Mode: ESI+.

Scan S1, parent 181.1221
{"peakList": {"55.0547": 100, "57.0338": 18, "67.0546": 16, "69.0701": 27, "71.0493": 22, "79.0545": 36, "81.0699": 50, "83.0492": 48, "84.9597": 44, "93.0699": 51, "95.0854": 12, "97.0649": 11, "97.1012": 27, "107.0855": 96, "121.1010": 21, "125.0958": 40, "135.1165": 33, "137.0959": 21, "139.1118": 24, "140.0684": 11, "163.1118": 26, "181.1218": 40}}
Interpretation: Composition C11H17O2+; not identified further. (p = 1.00). Retention 8.6 min.
Assigned peaks: 55.0547 = C4H7+ (loss of C7H10O2); 57.0338 = C3H5O+ (loss of C8H12O); 67.0546 = C5H7+ (loss of C6H10O2); 69.0701 = C5H9+ (loss of C6H8O2); 71.0493 = C4H7O+ (loss of C7H10O); 79.0545 = C6H7+ (loss of C5H10O2); 81.0699 = C6H9+ (loss of C5H8O2); 83.0492 = C5H7O+ (loss of C6H10O); 93.0699 = C7H9+ (loss of C4H8O2); 95.0854 = C7H11+ (loss of C4H6O2); 97.0649 = C6H9O+ (loss of C5H8O); 97.1012 = C7H13+ (loss of C4H4O2); 107.0855 = C8H11+ (loss of C3H6O2); 121.1010 = C9H13+ (loss of C2H4O2); 125.0958 = C8H13O+ (loss of C3H4O); 135.1165 = C10H15+ (loss of CH2O2); 137.0959 = C9H13O+ (loss of C2H4O); 139.1118 = C9H15O+ (loss of C2H2O); 163.1118 = C11H15O+ (loss of H2O); 181.1218 = precursor

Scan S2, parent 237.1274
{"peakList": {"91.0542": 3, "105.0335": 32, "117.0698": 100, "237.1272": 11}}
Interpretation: Composition C17H17O+; not identified further. (p = 1.00). Retention 8.5 min.
Assigned peaks: 105.0335 = C7H5O+ (loss of C10H12); 117.0698 = C9H9+ (loss of C8H8O); 237.1272 = precursor

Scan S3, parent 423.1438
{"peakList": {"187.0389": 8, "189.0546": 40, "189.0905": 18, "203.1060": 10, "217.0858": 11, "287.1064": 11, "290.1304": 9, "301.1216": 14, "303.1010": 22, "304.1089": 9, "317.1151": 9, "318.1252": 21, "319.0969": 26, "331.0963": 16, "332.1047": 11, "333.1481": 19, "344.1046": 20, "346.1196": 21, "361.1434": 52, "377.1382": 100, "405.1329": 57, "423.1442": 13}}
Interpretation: Composition C24H23O7+; not identified further. Likely class: Depsides and depsidones. (p = 1.00). Retention 9.0 min.
Assigned peaks: 187.0389 = C11H7O3+; 189.0546 = C11H9O3+; 189.0905 = C12H13O2+; 203.1060 = C13H15O2+; 217.0858 = C13H13O3+; 287.1064 = C20H15O2+ (loss of C4H8O5); 301.1216 = C21H17O2+ (loss of C3H6O5); 303.1010 = C20H15O3+ (loss of C4H8O4); 318.1252 = C21H18O3+•; 319.0969 = C20H15O4+ (loss of C4H8O3); 331.0963 = C21H15O4+ (loss of C3H8O3); 332.1047 = C21H16O4+•; 333.1481 = C22H21O3+ (loss of C2H2O4); 344.1046 = C22H16O4+•; 346.1196 = C22H18O4+•; 361.1434 = C23H21O4+ (loss of CH2O3); 377.1382 = C23H21O5+ (loss of CH2O2); 405.1329 = C24H21O6+ (loss of H2O); 423.1442 = precursor

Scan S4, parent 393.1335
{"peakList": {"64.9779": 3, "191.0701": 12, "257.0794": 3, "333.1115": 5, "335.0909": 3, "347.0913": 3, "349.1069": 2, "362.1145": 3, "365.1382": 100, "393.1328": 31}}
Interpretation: Composition C23H21O6+; not identified further. Likely class: Isoflavonoids. (p = 1.00). Retention 9.1 min.
Assigned peaks: 191.0701 = C11H11O3+; 333.1115 = C21H17O4+ (loss of C2H4O2); 365.1382 = C22H21O5+ (loss of CO); 393.1328 = precursor

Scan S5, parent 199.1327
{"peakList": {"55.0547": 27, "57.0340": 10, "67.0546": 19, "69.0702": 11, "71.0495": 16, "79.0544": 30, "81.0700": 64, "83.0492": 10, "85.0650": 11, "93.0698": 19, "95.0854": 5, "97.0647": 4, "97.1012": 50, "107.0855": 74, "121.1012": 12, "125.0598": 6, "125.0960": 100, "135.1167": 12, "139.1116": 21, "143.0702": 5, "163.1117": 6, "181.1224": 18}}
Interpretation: Composition C11H19O3+; not identified further. (p = 1.00). Retention 8.6 min.
Assigned peaks: 55.0547 = C4H7+ (loss of C7H12O3); 57.0340 = C3H5O+ (loss of C8H14O2); 67.0546 = C5H7+ (loss of C6H12O3); 69.0702 = C5H9+ (loss of C6H10O3); 71.0495 = C4H7O+ (loss of C7H12O2); 79.0544 = C6H7+ (loss of C5H12O3); 81.0700 = C6H9+ (loss of C5H10O3); 83.0492 = C5H7O+ (loss of C6H12O2); 85.0650 = C5H9O+ (loss of C6H10O2); 93.0698 = C7H9+ (loss of C4H10O3); 95.0854 = C7H11+ (loss of C4H8O3); 97.0647 = C6H9O+ (loss of C5H10O2); 97.1012 = C7H13+ (loss of C4H6O3); 107.0855 = C8H11+ (loss of C3H8O3); 121.1012 = C9H13+ (loss of C2H6O3); 125.0598 = C7H9O2+ (loss of C4H10O); 125.0960 = C8H13O+ (loss of C3H6O2); 135.1167 = C10H15+ (loss of CH2O2 + H2O); 139.1116 = C9H15O+ (loss of C2H4O2); 143.0702 = C7H11O3+ (loss of C4H8); 163.1117 = C11H15O+ (loss of 2 H2O); 181.1224 = C11H17O2+ (loss of H2O)

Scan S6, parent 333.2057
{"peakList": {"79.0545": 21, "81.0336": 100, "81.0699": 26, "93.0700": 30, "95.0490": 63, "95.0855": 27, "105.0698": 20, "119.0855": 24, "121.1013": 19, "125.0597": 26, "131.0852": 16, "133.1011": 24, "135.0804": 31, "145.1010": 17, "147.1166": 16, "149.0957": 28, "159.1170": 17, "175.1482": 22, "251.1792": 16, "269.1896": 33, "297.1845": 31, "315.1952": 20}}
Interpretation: Ion C20H29O4+, likely [M+H]+ of C20H28O4; structure open. (p = 0.95). Retention 9.8 min.
Assigned peaks: 79.0545 = C6H7+; 81.0336 = C5H5O+; 81.0699 = C6H9+; 93.0700 = C7H9+; 95.0490 = C6H7O+; 95.0855 = C7H11+; 105.0698 = C8H9+; 119.0855 = C9H11+; 121.1013 = C9H13+; 125.0597 = C7H9O2+; 131.0852 = C10H11+; 133.1011 = C10H13+; 135.0804 = C9H11O+ (loss of C11H18O3); 145.1010 = C11H13+ (loss of C9H16O4); 147.1166 = C11H15+ (loss of C9H14O4); 149.0957 = C10H13O+ (loss of C10H16O3); 159.1170 = C12H15+ (loss of C8H14O4); 175.1482 = C13H19+ (loss of C7H10O4); 251.1792 = C19H23+ (loss of CH6O4); 269.1896 = C19H25O+ (loss of CH2O2 + H2O); 297.1845 = C20H25O2+ (loss of 2 H2O); 315.1952 = C20H27O3+ (loss of H2O)

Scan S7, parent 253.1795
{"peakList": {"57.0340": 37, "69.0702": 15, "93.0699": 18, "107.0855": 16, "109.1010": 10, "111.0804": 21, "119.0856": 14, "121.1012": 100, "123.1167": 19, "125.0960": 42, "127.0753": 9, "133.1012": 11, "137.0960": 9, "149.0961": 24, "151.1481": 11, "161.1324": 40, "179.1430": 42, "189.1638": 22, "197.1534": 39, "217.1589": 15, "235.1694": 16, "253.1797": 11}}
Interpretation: Composition C15H25O3+; not identified further. (p = 0.99). Retention 9.8 min.
Assigned peaks: 57.0340 = C3H5O+ (loss of C12H20O2); 69.0702 = C5H9+ (loss of C10H16O3); 93.0699 = C7H9+ (loss of C8H16O3); 107.0855 = C8H11+ (loss of C7H14O3); 109.1010 = C8H13+ (loss of C7H12O3); 111.0804 = C7H11O+ (loss of C8H14O2); 119.0856 = C9H11+ (loss of C6H14O3); 121.1012 = C9H13+ (loss of C6H12O3); 123.1167 = C9H15+ (loss of C6H10O3); 125.0960 = C8H13O+ (loss of C7H12O2); 127.0753 = C7H11O2+ (loss of C8H14O); 133.1012 = C10H13+ (loss of C5H12O3); 137.0960 = C9H13O+ (loss of C6H12O2); 149.0961 = C10H13O+ (loss of C5H12O2); 151.1481 = C11H19+ (loss of C4H6O3); 161.1324 = C12H17+ (loss of C3H8O3); 179.1430 = C12H19O+ (loss of C3H6O2); 189.1638 = C14H21+ (loss of CH2O2 + H2O); 197.1534 = C12H21O2+ (loss of C3H4O); 217.1589 = C15H21O+ (loss of 2 H2O); 235.1694 = C15H23O2+ (loss of H2O); 253.1797 = precursor

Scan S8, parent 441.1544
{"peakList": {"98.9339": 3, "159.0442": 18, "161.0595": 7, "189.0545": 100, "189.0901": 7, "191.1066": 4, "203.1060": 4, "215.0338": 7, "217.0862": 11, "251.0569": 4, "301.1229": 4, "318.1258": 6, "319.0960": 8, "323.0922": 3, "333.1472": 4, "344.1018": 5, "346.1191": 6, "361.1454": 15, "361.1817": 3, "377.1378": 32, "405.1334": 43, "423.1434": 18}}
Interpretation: [M+H]+ of auranticin A (C24H24O8); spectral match. CC=C(C)c1cc(OC)c(C)c2c1Oc1c(CO)c(O)cc(C(C)=CC(=O)O)c1C(=O)O2. Retention 9.0 min.
Assigned peaks: 159.0442 = C10H7O2+; 161.0595 = C10H9O2+; 189.0545 = C11H9O3+; 189.0901 = C12H13O2+; 191.1066 = C12H15O2+; 203.1060 = C13H15O2+; 215.0338 = C12H7O4+; 217.0862 = C13H13O3+; 301.1229 = C21H17O2+ (loss of C3H8O6); 319.0960 = C20H15O4+ (loss of C4H10O4); 323.0922 = C19H15O5+ (loss of C5H10O3); 377.1378 = C23H21O5+ (loss of CH2O2 + H2O); 405.1334 = C24H21O6+ (loss of 2 H2O); 423.1434 = C24H23O7+ (loss of H2O)

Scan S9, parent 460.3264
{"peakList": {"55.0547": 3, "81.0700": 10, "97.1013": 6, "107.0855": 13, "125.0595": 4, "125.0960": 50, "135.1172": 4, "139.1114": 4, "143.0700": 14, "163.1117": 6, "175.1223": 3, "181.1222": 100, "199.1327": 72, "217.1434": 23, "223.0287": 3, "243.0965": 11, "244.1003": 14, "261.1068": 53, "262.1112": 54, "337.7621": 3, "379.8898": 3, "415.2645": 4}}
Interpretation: Ion C24H46NO7+, likely [M+NH4]+ of C24H42O7; structure open. (p = 0.96). Retention 8.6 min.
Possible structures for C24H42O7 [M+NH4]+ (probability): ethyl homononactyl homononactate, CCOC(=O)C(C)C1CCC(CC(CC)OC(=O)C(C)C2CCC(CC(O)CC)O2)O1, p=41%; not listed, p=59%
Assigned peaks: 81.0700 = C6H9+; 97.1013 = C7H13+; 107.0855 = C8H11+; 125.0595 = C7H9O2+; 125.0960 = C8H13O+; 135.1172 = C10H15+; 139.1114 = C9H15O+; 143.0700 = C7H11O3+; 163.1117 = C11H15O+; 181.1222 = C11H17O2+; 199.1327 = C11H19O3+; 217.1434 = C11H21O4+

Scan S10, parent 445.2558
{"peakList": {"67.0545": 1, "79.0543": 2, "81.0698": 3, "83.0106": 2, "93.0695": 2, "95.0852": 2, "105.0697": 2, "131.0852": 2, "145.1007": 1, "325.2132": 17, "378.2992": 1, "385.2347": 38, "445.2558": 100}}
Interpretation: Ion C24H38NaO6+, likely [M+Na]+ of C24H38O6; structure open. Likely class: Prenol lipids. (p = 0.98). Retention 8.9 min.
Assigned peaks: 79.0543 = C6H7+; 81.0698 = C6H9+; 83.0106 = C2H4NaO2+; 93.0695 = C7H9+; 95.0852 = C7H11+; 105.0697 = C8H9+; 131.0852 = C10H11+; 325.2132 = C20H30NaO2+ (loss of C4H8O4); 385.2347 = C22H34NaO4+ (loss of C2H4O2); 445.2558 = precursor

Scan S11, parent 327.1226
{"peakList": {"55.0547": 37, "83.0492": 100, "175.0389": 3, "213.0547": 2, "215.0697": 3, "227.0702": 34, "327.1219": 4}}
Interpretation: Composition C19H19O5+; not identified further. (p = 0.99). Retention 8.6 min.
Possible structures for C19H20O6 [M+H-H2O]+ (probability): Lasepitin, CC=C(C)C(=O)OC1c2c(ccc3ccc(=O)oc23)OC(C)(C)C1O, p=10%; Isolaserpitin, CC=C(C)C(=O)OC1C(O)c2c(ccc3ccc(=O)oc23)OC1(C)C, p=4%; CC(C)=CC(=O)OC1C(O)c2c(ccc3ccc(=O)oc23)OC1(C)C, p=3%; not listed, p=83%
Assigned peaks: 55.0547 = C4H7+; 83.0492 = C5H7O+; 227.0702 = C14H11O3+ (loss of C5H8O2); 327.1219 = precursor

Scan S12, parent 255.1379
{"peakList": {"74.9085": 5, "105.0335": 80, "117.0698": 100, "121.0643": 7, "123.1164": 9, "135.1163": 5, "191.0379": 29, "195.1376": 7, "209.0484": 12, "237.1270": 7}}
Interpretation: Composition C17H19O2+; not identified further. Likely class: Organooxygen compounds. (p = 1.00). Retention 8.5 min.
Assigned peaks: 105.0335 = C7H5O+ (loss of C10H14O); 117.0698 = C9H9+ (loss of C8H10O2); 121.0643 = C8H9O+ (loss of C9H10O); 123.1164 = C9H15+ (loss of C8H4O2); 135.1163 = C10H15+ (loss of C7H4O2); 237.1270 = C17H17O+ (loss of H2O)

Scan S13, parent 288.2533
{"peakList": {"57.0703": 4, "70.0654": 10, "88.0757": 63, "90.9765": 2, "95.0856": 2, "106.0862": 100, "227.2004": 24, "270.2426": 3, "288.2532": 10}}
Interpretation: C16H33NO3, seen as [M+H]+. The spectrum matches Lauryl diethanolamide, CCCCCCCCCCCC(=O)N(CCO)CCO (MSI level 2). Chain isomers are possible. Retention 9.4 min.
Assigned peaks: 57.0703 = C4H9+; 70.0654 = C4H8N+; 88.0757 = C4H10NO+; 95.0856 = C7H11+ (loss of C9H23NO3); 106.0862 = C4H12NO2+ (loss of C12H22O); 227.2004 = C14H27O2+ (loss of C2H7NO); 270.2426 = C16H32NO2+ (loss of H2O); 288.2532 = precursor

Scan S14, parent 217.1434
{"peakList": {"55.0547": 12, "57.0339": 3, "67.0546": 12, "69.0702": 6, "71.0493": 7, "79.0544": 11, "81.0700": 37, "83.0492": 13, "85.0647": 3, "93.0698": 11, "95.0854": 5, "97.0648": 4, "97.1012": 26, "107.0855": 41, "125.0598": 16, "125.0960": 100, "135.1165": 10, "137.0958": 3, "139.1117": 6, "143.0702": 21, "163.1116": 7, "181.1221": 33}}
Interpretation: Composition C11H21O4+; not identified further. Likely class: Oxolanes. (p = 1.00). Retention 8.6 min.
Assigned peaks: 55.0547 = C4H7+ (loss of C7H14O4); 67.0546 = C5H7+ (loss of C6H14O4); 69.0702 = C5H9+ (loss of C6H12O4); 71.0493 = C4H7O+ (loss of C7H14O3); 79.0544 = C6H7+ (loss of C5H14O4); 81.0700 = C6H9+ (loss of C5H12O4); 83.0492 = C5H7O+ (loss of C6H14O3); 93.0698 = C7H9+ (loss of C4H12O4); 95.0854 = C7H11+ (loss of C4H10O4); 97.1012 = C7H13+ (loss of C4H8O4); 107.0855 = C8H11+ (loss of C3H10O4); 125.0960 = C8H13O+ (loss of C3H8O3); 135.1165 = C10H15+ (loss of CH6O4); 139.1117 = C9H15O+ (loss of C2H6O3); 143.0702 = C7H11O3+ (loss of C4H10O); 163.1116 = C11H15O+ (loss of 3 H2O); 181.1221 = C11H17O2+ (loss of 2 H2O)

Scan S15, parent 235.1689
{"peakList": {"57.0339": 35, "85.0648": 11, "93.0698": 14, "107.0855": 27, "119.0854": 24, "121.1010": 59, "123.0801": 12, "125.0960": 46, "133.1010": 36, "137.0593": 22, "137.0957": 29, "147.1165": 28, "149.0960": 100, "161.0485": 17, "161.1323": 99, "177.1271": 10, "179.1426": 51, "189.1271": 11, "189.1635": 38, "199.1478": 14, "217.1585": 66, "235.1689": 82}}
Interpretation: Composition C15H23O2+; not identified further. (p = 1.00). Retention 9.8 min.
Assigned peaks: 57.0339 = C3H5O+ (loss of C12H18O); 85.0648 = C5H9O+ (loss of C10H14O); 93.0698 = C7H9+ (loss of C8H14O2); 107.0855 = C8H11+ (loss of C7H12O2); 119.0854 = C9H11+ (loss of C6H12O2); 121.1010 = C9H13+ (loss of C6H10O2); 123.0801 = C8H11O+ (loss of C7H12O); 125.0960 = C8H13O+ (loss of C7H10O); 133.1010 = C10H13+ (loss of C5H10O2); 137.0593 = C8H9O2+ (loss of C7H14); 137.0957 = C9H13O+ (loss of C6H10O); 147.1165 = C11H15+ (loss of C4H8O2); 149.0960 = C10H13O+ (loss of C5H10O); 161.1323 = C12H17+ (loss of C3H6O2); 177.1271 = C12H17O+ (loss of C3H6O); 179.1426 = C12H19O+ (loss of C3H4O); 189.1271 = C13H17O+ (loss of C2H6O); 189.1635 = C14H21+ (loss of CH2O2); 199.1478 = C15H19+ (loss of 2 H2O); 217.1585 = C15H21O+ (loss of H2O); 235.1689 = precursor

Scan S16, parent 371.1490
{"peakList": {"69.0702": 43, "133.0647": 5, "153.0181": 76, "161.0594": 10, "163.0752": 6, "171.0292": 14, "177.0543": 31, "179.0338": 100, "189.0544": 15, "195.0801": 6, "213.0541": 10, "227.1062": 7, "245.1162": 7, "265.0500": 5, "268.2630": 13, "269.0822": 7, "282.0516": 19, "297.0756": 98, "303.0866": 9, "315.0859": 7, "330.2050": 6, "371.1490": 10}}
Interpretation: Tentative: 5,7-dihydroxy-2-[4-hydroxy-3-methoxy-5-(3-methylbut-2-enyl)phenyl]-2,3-dihydrochromen-4-one (C21H22O6, [M+H]+), COc1cc(C2CC(=O)c3c(O)cc(O)cc3O2)cc(CC=C(C)C)c1O, or a close isomer. Retention 9.8 min.
Assigned peaks: 133.0647 = C9H9O+; 153.0181 = C7H5O4+; 161.0594 = C10H9O2+; 163.0752 = C10H11O2+; 171.0292 = C7H7O5+; 177.0543 = C10H9O3+ (loss of C11H14O3); 179.0338 = C9H7O4+ (loss of C12H16O2); 189.0544 = C11H9O3+ (loss of C10H14O3); 195.0801 = C14H11O+ (loss of C7H12O5); 213.0541 = C13H9O3+ (loss of C8H14O3); 227.1062 = C15H15O2+ (loss of C6H8O4); 245.1162 = C15H17O3+ (loss of C6H6O3); 282.0516 = C16H10O5+•; 297.0756 = C17H13O5+ (loss of C4H10O); 303.0866 = C16H15O6+ (loss of C5H8); 315.0859 = C17H15O6+ (loss of C4H8); 371.1490 = precursor

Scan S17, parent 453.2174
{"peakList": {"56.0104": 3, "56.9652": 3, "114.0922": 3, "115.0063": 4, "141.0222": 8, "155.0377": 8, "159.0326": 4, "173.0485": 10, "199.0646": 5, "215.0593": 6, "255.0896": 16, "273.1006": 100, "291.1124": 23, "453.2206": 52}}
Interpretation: Unassigned. Retention 8.6 min.

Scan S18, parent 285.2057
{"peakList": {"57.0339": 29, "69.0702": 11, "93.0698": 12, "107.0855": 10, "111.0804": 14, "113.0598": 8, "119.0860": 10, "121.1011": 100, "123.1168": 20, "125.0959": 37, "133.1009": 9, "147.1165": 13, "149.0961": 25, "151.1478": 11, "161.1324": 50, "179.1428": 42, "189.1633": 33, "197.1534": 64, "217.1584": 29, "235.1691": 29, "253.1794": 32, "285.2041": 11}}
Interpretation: Composition C16H29O4+; not identified further. (p = 1.00). Retention 9.8 min.
Assigned peaks: 57.0339 = C3H5O+; 69.0702 = C5H9+; 93.0698 = C7H9+ (loss of C9H20O4); 107.0855 = C8H11+ (loss of C8H18O4); 111.0804 = C7H11O+ (loss of C9H18O3); 113.0598 = C6H9O2+ (loss of C10H20O2); 119.0860 = C9H11+ (loss of C7H18O4); 121.1011 = C9H13+ (loss of C7H16O4); 123.1168 = C9H15+ (loss of C7H14O4); 125.0959 = C8H13O+ (loss of C8H16O3); 133.1009 = C10H13+ (loss of C6H16O4); 147.1165 = C11H15+ (loss of C5H14O4); 149.0961 = C10H13O+ (loss of C6H16O3); 151.1478 = C11H19+ (loss of C5H10O4); 179.1428 = C12H19O+ (loss of C4H10O3); 189.1633 = C14H21+ (loss of C2H8O4); 197.1534 = C12H21O2+ (loss of C4H8O2); 217.1584 = C15H21O+ (loss of CH8O3); 235.1691 = C15H23O2+ (loss of CH6O2); 253.1794 = C15H25O3+ (loss of CH4O); 285.2041 = precursor

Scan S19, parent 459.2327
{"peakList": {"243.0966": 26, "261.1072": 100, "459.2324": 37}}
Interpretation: Not annotated. Retention 8.6 min.

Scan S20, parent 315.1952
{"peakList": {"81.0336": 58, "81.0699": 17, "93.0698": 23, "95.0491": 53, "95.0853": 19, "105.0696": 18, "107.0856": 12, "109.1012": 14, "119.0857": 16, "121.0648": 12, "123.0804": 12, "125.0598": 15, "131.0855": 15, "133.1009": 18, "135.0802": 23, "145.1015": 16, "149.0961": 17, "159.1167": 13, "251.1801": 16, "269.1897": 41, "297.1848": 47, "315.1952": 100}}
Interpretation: Composition C20H27O3+; not identified further. Likely class: Prenol lipids. (p = 1.00). Retention 9.8 min.
Assigned peaks: 81.0336 = C5H5O+; 81.0699 = C6H9+; 93.0698 = C7H9+; 95.0491 = C6H7O+; 95.0853 = C7H11+; 105.0696 = C8H9+; 107.0856 = C8H11+; 109.1012 = C8H13+; 119.0857 = C9H11+ (loss of C11H16O3); 121.0648 = C8H9O+ (loss of C12H18O2); 123.0804 = C8H11O+ (loss of C12H16O2); 125.0598 = C7H9O2+ (loss of C13H18O); 131.0855 = C10H11+ (loss of C10H16O3); 133.1009 = C10H13+ (loss of C10H14O3); 135.0802 = C9H11O+ (loss of C11H16O2); 145.1015 = C11H13+ (loss of C9H14O3); 149.0961 = C10H13O+ (loss of C10H14O2); 159.1167 = C12H15+ (loss of C8H12O3); 251.1801 = C19H23+ (loss of CH2O2 + H2O); 269.1897 = C19H25O+ (loss of CH2O2); 297.1848 = C20H25O2+ (loss of H2O); 315.1952 = precursor

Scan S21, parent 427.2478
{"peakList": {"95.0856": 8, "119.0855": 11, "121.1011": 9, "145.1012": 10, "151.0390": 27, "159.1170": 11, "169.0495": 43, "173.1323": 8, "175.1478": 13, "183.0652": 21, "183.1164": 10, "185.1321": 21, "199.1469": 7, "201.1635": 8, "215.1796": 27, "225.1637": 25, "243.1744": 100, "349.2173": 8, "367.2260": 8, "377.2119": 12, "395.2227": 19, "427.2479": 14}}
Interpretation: Composition C26H35O5+; not identified further. (p = 0.99). Retention 9.9 min.
Assigned peaks: 95.0856 = C7H11+; 119.0855 = C9H11+; 121.1011 = C9H13+; 145.1012 = C11H13+; 151.0390 = C8H7O3+; 159.1170 = C12H15+; 169.0495 = C8H9O4+; 173.1323 = C13H17+; 175.1478 = C13H19+; 183.0652 = C9H11O4+; 183.1164 = C14H15+; 185.1321 = C14H17+; 201.1635 = C15H21+; 215.1796 = C16H23+; 225.1637 = C17H21+; 243.1744 = C17H23O+ (loss of C9H12O4); 367.2260 = C24H31O3+ (loss of C2H4O2); 377.2119 = C25H29O3+ (loss of CH6O2); 427.2479 = precursor

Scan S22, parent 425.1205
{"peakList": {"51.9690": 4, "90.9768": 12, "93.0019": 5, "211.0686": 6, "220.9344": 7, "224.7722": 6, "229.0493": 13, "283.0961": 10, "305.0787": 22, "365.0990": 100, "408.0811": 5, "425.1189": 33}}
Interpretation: Ion C21H22NaO8+, likely [M+Na]+ of C21H22O8; structure open. Likely class: Coumarins and derivatives. (p = 0.98). Retention 9.0 min.
Possible structures for C21H22O8 [M+Na]+ (probability): COc1c2ccoc2cc2oc(=O)c(CC(OC(C)=O)C(C)(C)OC(C)=O)cc12, p=45%; not listed, p=55%
Assigned peaks: 229.0493 = C13H9O4+ (loss of C8H13NaO4); 283.0961 = C17H15O4+ (loss of C4H7NaO4); 305.0787 = C17H14NaO4+ (loss of C4H8O4); 365.0990 = C19H18NaO6+ (loss of C2H4O2); 425.1189 = precursor

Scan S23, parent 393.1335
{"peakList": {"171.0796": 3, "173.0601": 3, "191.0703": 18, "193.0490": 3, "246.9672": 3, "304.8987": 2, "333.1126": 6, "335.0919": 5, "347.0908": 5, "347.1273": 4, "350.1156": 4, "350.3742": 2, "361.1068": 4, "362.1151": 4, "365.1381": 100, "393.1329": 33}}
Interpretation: Composition C23H21O6+; not identified further. Likely class: Isoflavonoids. (p = 1.00). Retention 8.8 min.
Assigned peaks: 191.0703 = C11H11O3+; 333.1126 = C21H17O4+ (loss of C2H4O2); 335.0919 = C20H15O5+ (loss of C3H6O); 347.0908 = C21H15O5+ (loss of C2H6O); 347.1273 = C22H19O4+ (loss of CH2O2); 361.1068 = C22H17O5+ (loss of CH4O); 365.1381 = C22H21O5+ (loss of CO); 393.1329 = precursor

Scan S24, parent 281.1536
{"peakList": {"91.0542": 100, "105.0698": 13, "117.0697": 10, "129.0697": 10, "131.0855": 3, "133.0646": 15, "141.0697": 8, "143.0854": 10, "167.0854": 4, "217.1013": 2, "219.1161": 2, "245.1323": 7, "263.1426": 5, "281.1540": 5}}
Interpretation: Ion C19H21O2+, likely [M+H]+ of C19H20O2; structure open. (p = 0.88). Retention 9.1 min.
Assigned peaks: 91.0542 = C7H7+ (loss of C12H14O2); 105.0698 = C8H9+ (loss of C11H12O2); 117.0697 = C9H9+ (loss of C10H12O2); 129.0697 = C10H9+ (loss of C9H12O2); 133.0646 = C9H9O+ (loss of C10H12O); 141.0697 = C11H9+ (loss of C8H12O2); 143.0854 = C11H11+ (loss of C8H10O2); 245.1323 = C19H17+ (loss of 2 H2O); 263.1426 = C19H19O+ (loss of H2O); 281.1540 = precursor

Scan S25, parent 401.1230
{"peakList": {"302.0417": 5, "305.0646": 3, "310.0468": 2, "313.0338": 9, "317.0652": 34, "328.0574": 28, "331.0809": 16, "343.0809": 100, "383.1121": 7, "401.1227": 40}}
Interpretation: Ion C21H21O8+, likely [M+H]+ of C21H20O8; structure open. (p = 0.96). Retention 10.0 min.
Possible structures for C21H20O8 [M+H]+ (probability): COc1c2c(c(O)c3c(=O)c4c(OC)c(O)ccc4oc13)C1CCCC(C)(O2)O1, p=27%; COc1ccc(O)c2c(=O)c3c(O)c4c(c(OC)c3oc12)OC1(C)CCCC4O1 (in silico), p=4%; not listed, p=69%
Assigned peaks: 313.0338 = C16H9O7+ (loss of C5H12O); 317.0652 = C16H13O7+ (loss of C5H8O); 328.0574 = C17H12O7+•; 331.0809 = C17H15O7+ (loss of C4H6O); 343.0809 = C18H15O7+ (loss of C3H6O); 383.1121 = C21H19O7+ (loss of H2O); 401.1227 = precursor

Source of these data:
MS platform: Q Exactive
Material: NIH natural products library pooled plates 8, 10, 18, 20, 28
Run type: standard
Method: ddMS2 without in-source fragmentation
Title: IIN - Benchmarking dataset - NIH Natural Products - Dilutions and in-source fragmentation experiments
